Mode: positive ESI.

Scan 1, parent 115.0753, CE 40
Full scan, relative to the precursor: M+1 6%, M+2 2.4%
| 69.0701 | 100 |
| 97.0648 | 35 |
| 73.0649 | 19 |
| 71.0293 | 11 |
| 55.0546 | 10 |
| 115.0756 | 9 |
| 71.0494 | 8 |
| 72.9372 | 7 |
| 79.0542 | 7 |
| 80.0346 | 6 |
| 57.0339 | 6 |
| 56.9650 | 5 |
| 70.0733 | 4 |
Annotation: Likely formula C6H10O2 ([M+H]+, ion C6H11O2+). Likely class: Lactones. tR 0.1 min.
Peaks: m/z 55.0546 C4H7+; m/z 57.0339 C3H5O+; m/z 69.0701 C5H9+; m/z 71.0494 C4H7O+; m/z 73.0649 C4H9O+; m/z 79.0542 C6H7+; m/z 97.0648 C6H9O+; m/z 115.0756 precursor

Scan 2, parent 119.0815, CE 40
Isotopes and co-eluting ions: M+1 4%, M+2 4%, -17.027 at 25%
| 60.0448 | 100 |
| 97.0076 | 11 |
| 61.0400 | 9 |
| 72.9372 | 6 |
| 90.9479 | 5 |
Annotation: Ion formula C4H11N2O2+; adduct and structure open. tR 0.4 min.
Peaks: m/z 60.0448 C2H6NO+

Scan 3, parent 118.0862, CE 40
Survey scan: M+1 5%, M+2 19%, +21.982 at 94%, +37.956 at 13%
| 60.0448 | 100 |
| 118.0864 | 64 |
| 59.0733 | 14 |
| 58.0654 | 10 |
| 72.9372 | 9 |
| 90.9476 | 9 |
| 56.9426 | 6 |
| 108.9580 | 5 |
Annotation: Ion formula C5H12NO2+; adduct and structure open. tR 0.4 min.
Peaks: m/z 58.0654 C3H8N+; m/z 60.0448 C2H6NO+; m/z 118.0864 precursor

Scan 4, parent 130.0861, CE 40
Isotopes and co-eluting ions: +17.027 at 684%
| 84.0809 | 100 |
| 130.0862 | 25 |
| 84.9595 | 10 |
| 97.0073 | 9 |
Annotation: Likely formula C6H11NO2 ([M+H]+, ion C6H12NO2+). Likely class: Carboxylic acids and derivatives. tR 0.6 min.
Peaks: m/z 84.0809 C5H10N+; m/z 130.0862 precursor
Ranked candidates for C6H11NO2 [M+H]+: Pipecolic acid, O=C(O)C1CCCCN1: 37%; something else: 63%

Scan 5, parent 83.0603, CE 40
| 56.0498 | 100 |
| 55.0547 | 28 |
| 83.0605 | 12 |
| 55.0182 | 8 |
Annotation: Likely formula C4H6N2 ([M+H]+, ion C4H7N2+). tR 0.7 min.
Peaks: m/z 56.0498 C3H6N+; m/z 83.0605 precursor
Ranked candidates for C4H6N2 [M+H]+: Fomepizole, Cc1cn[nH]c1: 17%; 4-methylimidazole, Cc1cnc[nH]1: 4%; something else: 79%

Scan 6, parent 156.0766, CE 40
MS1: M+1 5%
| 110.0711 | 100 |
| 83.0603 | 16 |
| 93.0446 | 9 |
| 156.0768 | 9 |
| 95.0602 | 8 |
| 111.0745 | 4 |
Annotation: Level 2: histidine | C6H9N3O2 | [M+H]+ | NC(Cc1c[nH]cn1)C(=O)O. Belongs to Organic acids and derivatives / Carboxylic acids and derivatives. tR 0.8 min.
Peaks: m/z 83.0603 C4H7N2+; m/z 93.0446 C5H5N2+; m/z 95.0602 C5H7N2+; m/z 110.0711 C5H8N3+ histidine immonium; m/z 156.0768 precursor

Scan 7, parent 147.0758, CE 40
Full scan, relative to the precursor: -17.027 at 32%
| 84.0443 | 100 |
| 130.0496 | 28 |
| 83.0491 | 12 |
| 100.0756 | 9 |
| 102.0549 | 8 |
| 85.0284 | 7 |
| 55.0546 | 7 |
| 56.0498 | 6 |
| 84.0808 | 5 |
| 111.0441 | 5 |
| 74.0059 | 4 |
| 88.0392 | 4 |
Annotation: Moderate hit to Glutamine, NC(=O)CCC(N)C(=O)O; C5H10N2O3 as [M+H]+. The formula is firmer than the structure. Class: Organic acids and derivatives > Carboxylic acids and derivatives. tR 0.8 min.
Peaks: m/z 56.0498 C3H6N+; m/z 84.0443 C4H6NO+; m/z 85.0284 C4H5O2+; m/z 102.0549 C4H8NO2+; m/z 130.0496 C5H8NO3+

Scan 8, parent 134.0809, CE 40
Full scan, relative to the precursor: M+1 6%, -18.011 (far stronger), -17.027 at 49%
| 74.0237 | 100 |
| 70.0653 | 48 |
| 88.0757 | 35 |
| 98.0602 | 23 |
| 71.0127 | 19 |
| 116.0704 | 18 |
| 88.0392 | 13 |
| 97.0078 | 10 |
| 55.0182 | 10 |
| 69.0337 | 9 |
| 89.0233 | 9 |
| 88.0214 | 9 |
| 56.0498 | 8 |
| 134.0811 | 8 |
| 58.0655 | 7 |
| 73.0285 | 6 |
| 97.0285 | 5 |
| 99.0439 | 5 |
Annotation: Likely formula C5H11NO3 ([M+H]+, ion C5H12NO3+). Likely class: Carboxylic acids and derivatives. tR 0.8 min.
Peaks: m/z 55.0182 C3H3O+; m/z 56.0498 C3H6N+; m/z 58.0655 C3H8N+; m/z 69.0337 C4H5O+; m/z 70.0653 C4H8N+; m/z 71.0127 C3H3O2+; m/z 73.0285 C3H5O2+; m/z 74.0237 C2H4NO2+; m/z 88.0392 C3H6NO2+; m/z 88.0757 C4H10NO+; m/z 89.0233 C3H5O3+; m/z 98.0602 C5H8NO+; m/z 99.0439 C5H7O2+; m/z 116.0704 C5H10NO2+; m/z 134.0811 precursor
Ranked candidates for C5H11NO3 [M+H]+: 2-amino-4-hydroxypentanoic acid, CC(O)CC(N)C(=O)O: 49%; CCC(O)C(N)C(=O)O: 5%; something else: 46%

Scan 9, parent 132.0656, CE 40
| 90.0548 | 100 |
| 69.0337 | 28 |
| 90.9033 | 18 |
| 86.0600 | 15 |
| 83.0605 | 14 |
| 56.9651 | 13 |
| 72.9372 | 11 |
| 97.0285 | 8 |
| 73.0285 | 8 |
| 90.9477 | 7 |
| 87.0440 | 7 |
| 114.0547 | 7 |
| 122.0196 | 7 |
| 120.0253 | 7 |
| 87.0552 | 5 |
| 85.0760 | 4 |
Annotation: Ion formula C5H10NO3+; adduct and structure open. Likely class: Carboxylic acids and derivatives. tR 0.9 min.
Peaks: m/z 69.0337 C4H5O+; m/z 73.0285 C3H5O2+; m/z 86.0600 C4H8NO+; m/z 87.0440 C4H7O2+; m/z 90.0548 C3H8NO2+; m/z 97.0285 C5H5O2+; m/z 114.0547 C5H8NO2+
Ranked candidates for C5H9NO3 [M+H]+: 2-(1-hydroxyethenylamino)propanoic acid, C=C(O)NC(C)C(=O)O: 8%; N-Acetyl-beta-alanine, CC(=O)NCCC(=O)O: 4%; something else: 88%

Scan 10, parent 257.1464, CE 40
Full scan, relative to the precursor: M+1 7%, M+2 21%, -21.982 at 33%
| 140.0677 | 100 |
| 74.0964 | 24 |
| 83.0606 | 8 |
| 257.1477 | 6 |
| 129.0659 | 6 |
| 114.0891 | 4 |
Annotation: Ion formula C10H22N2NaO4+; adduct and structure open. Likely class: Carboxylic acids and derivatives. tR 0.9 min.
Peaks: m/z 74.0964 C4H12N+; m/z 83.0606 C4H7N2+; m/z 129.0659 C5H9N2O2+; m/z 140.0677 C5H11NNaO2+; m/z 257.1477 precursor

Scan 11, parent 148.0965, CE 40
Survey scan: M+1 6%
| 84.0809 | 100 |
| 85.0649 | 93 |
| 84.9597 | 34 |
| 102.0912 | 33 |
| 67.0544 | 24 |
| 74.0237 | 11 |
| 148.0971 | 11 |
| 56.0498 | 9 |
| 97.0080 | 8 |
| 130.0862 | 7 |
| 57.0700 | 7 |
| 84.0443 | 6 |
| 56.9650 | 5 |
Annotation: Ion formula C6H14NO3+; adduct and structure open. Likely class: Carboxylic acids and derivatives. tR 0.9 min.
Peaks: m/z 56.0498 C3H6N+; m/z 57.0700 C4H9+; m/z 67.0544 C5H7+; m/z 74.0237 C2H4NO2+; m/z 84.0443 C4H6NO+; m/z 84.0809 C5H10N+; m/z 85.0649 C5H9O+; m/z 102.0912 C5H12NO+; m/z 130.0862 C6H12NO2+; m/z 148.0971 precursor

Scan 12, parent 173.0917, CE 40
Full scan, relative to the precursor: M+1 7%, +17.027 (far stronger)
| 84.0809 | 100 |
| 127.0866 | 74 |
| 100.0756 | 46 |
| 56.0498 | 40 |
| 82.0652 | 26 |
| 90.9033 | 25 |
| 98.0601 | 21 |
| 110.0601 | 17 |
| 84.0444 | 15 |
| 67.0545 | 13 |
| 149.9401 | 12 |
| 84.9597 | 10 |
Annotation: Ion formula C7H13N2O3+; adduct and structure open. Likely class: Carboxylic acids and derivatives. tR 0.9 min.
Peaks: m/z 56.0498 C3H6N+; m/z 67.0545 C5H7+; m/z 82.0652 C5H8N+; m/z 84.0444 C4H6NO+; m/z 84.0809 C5H10N+; m/z 98.0601 C5H8NO+; m/z 100.0756 C5H10NO+; m/z 110.0601 C6H8NO+; m/z 127.0866 C6H11N2O+

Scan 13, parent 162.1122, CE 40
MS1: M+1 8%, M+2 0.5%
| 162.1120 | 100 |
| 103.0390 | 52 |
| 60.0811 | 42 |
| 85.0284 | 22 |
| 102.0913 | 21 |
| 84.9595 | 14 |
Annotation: Ion formula C7H16NO3+; adduct and structure open. tR 1.0 min.
Peaks: m/z 60.0811 C3H10N+; m/z 85.0284 C4H5O2+; m/z 102.0913 C5H12NO+; m/z 103.0390 C4H7O3+; m/z 162.1120 precursor

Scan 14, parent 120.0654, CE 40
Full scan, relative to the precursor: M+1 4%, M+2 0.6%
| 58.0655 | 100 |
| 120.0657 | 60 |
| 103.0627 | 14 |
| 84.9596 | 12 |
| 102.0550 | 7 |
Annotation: Ion formula C4H10NO3+; adduct and structure open. tR 1.0 min.
Peaks: m/z 58.0655 C3H8N+; m/z 102.0550 C4H8NO2+; m/z 120.0657 precursor
Ranked candidates for C4H9NO3 [M+H]+: 2-hydroxy-N,N-dimethyl-2-oxoethanamine oxide, C[N+](C)([O-])CC(=O)O (in silico): 7%; 2-[hydroxy(methyl)amino]propanoic acid, CC(C(=O)O)N(C)O (in silico): 4%; something else: 89%

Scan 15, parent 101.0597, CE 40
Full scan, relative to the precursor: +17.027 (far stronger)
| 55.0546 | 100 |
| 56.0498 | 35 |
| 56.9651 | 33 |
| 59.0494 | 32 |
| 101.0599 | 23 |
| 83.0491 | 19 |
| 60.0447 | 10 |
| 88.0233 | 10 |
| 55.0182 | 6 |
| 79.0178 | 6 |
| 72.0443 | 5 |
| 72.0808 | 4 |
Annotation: Likely formula C5H8O2 ([M+H]+, ion C5H9O2+). tR 1.1 min.
Peaks: m/z 55.0182 C3H3O+; m/z 55.0546 C4H7+; m/z 59.0494 C3H7O+; m/z 83.0491 C5H7O+; m/z 101.0599 precursor
Ranked candidates for C5H8O2 [M+H]+: 5-valerolactone, O=C1CCCCO1: 47%; 4-pentenoic acid, C=CCCC(=O)O: 5%; Gamma-Valerolactone, CC1CCC(=O)O1: 5%; Glutaraldehyde, O=CCCCC=O: 3%; something else: 40%

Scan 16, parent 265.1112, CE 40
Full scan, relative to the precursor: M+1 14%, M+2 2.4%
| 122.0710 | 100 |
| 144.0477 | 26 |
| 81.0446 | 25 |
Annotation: Ion formula C12H17N4OS+; adduct and structure open. Likely class: Diazines. tR 1.3 min.
Peaks: m/z 81.0446 C4H5N2+; m/z 122.0710 C6H8N3+; m/z 144.0477 C6H10NOS+

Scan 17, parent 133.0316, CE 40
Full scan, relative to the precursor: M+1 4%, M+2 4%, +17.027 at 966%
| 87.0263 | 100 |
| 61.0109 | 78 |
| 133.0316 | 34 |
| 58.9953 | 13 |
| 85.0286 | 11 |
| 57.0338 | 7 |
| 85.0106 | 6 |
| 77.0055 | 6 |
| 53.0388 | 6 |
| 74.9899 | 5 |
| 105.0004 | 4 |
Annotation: Ion formula C5H9O2S+; adduct and structure open. tR 1.4 min.
Peaks: m/z 53.0388 C4H5+; m/z 57.0338 C3H5O+; m/z 58.9953 C2H3S+; m/z 61.0109 C2H5S+; m/z 74.9899 C2H3OS+; m/z 77.0055 C2H5OS+; m/z 85.0106 C4H5S+; m/z 85.0286 C4H5O2+; m/z 87.0263 C4H7S+; m/z 105.0004 C3H5O2S+; m/z 133.0316 precursor

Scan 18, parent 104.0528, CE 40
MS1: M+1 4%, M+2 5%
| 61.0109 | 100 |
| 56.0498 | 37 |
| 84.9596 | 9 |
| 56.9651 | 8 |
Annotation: Ion formula C4H10NS+; adduct and structure open. Possibly formed in the source. tR 1.4 min.
Peaks: m/z 56.0498 C3H6N+; m/z 61.0109 C2H5S+

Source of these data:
Sample origin: Canis lupus familiaris
Instrument: Thermo Q Exactive Orbitrap
Material: serum
Sample: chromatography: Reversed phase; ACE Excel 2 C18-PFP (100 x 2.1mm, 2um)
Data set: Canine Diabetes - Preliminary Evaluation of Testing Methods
